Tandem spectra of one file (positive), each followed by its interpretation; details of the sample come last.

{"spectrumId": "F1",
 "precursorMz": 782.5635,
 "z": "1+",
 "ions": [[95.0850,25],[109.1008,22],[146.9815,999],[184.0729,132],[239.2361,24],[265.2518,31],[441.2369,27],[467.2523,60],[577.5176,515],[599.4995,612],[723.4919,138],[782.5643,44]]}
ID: [M+Na]+ of PC 34:1, C42H82NO8P. Confidence 0.97. Elutes at 20.4 min.
Annotated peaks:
- 146.9815: C2H5NaO4P+
- 467.2523: C23H41NaO6P+
- 577.5176: C37H69O4+
- 723.4919: C39H73NaO8P+ (C3H9N lost)
- 782.5643: precursor

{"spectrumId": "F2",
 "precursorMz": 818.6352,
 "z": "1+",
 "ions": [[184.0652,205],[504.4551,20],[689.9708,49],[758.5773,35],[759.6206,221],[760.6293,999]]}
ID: No confident match or formula. Elutes at 20.5 min.

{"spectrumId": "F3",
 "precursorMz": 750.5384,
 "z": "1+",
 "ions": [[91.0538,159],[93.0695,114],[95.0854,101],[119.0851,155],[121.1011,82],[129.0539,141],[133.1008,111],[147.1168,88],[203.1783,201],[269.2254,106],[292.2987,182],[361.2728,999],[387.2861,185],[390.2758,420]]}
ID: The ion is C43H77NO7P+. Class: Glycerophospholipids. Confidence 1.00. Elutes at 20.5 min.
Annotated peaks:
- 91.0538: C7H7+
- 93.0695: C7H9+
- 95.0854: C7H11+
- 119.0851: C9H11+
- 121.1011: C9H13+
- 129.0539: C6H9O3+
- 133.1008: C10H13+
- 147.1168: C11H15+
- 203.1783: C15H23+
- 269.2254: C20H29+
- 292.2987: C20H38N+
- 361.2728: C23H37O3+
- 390.2758: C20H41NO4P+

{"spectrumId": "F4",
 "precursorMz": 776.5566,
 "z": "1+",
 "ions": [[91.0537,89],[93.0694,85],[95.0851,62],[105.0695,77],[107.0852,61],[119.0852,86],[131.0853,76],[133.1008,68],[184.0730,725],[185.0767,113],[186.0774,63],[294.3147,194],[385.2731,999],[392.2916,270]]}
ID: The ion is C45H79NO7P+. Confidence 1.00. Elutes at 21.7 min.
Annotated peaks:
- 91.0537: C7H7+
- 93.0694: C7H9+
- 95.0851: C7H11+
- 105.0695: C8H9+
- 107.0852: C8H11+
- 119.0852: C9H11+
- 131.0853: C10H11+
- 133.1008: C10H13+
- 184.0730: C5H15NO4P+
- 294.3147: C20H40N+
- 385.2731: C25H37O3+
- 392.2916: C20H43NO4P+

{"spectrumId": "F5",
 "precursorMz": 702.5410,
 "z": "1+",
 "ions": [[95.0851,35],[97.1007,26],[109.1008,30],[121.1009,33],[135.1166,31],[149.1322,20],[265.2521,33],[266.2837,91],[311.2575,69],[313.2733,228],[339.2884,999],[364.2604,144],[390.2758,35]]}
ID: Ion C39H77NO7P+, likely [M+H]+ of C39H76NO7P; structure open. Class: Glycerophospholipids. Confidence 0.99. Elutes at 21.8 min.
Annotated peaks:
- 266.2837: C18H36N+
- 311.2575: C19H35O3+
- 313.2733: C19H37O3+
- 339.2884: C21H39O3+
- 364.2604: C18H39NO4P+

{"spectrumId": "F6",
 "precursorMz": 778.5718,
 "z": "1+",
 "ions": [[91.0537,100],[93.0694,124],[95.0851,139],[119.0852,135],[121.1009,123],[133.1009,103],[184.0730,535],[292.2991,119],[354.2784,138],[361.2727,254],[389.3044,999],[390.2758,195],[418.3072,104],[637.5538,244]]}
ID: The ion is C45H81NO7P+. Class: Glycerophospholipids. Confidence 1.00. Elutes at 21.9 min.
Annotated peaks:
- 91.0537: C7H7+
- 93.0694: C7H9+
- 95.0851: C7H11+
- 119.0852: C9H11+
- 121.1009: C9H13+
- 133.1009: C10H13+
- 184.0730: C5H15NO4P+
- 292.2991: C20H38N+
- 354.2784: C24H36NO+
- 361.2727: C23H37O3+
- 389.3044: C25H41O3+
- 390.2758: C20H41NO4P+
- 418.3072: C22H45NO4P+
- 637.5538: C43H73O3+

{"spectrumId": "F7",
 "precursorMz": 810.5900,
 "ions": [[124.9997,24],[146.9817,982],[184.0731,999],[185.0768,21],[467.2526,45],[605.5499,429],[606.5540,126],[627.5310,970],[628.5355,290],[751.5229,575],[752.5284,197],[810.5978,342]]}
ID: No confident match or formula. Elutes at 22.0 min.

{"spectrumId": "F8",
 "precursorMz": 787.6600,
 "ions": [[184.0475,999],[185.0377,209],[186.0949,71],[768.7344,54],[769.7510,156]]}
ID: No annotation. Elutes at 22.2 min.

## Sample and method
Mass spectrometer: LTQ Velos ETD
Run type: pooled QC
Method: LC-MS/MS lipidomics, positive mode
Study: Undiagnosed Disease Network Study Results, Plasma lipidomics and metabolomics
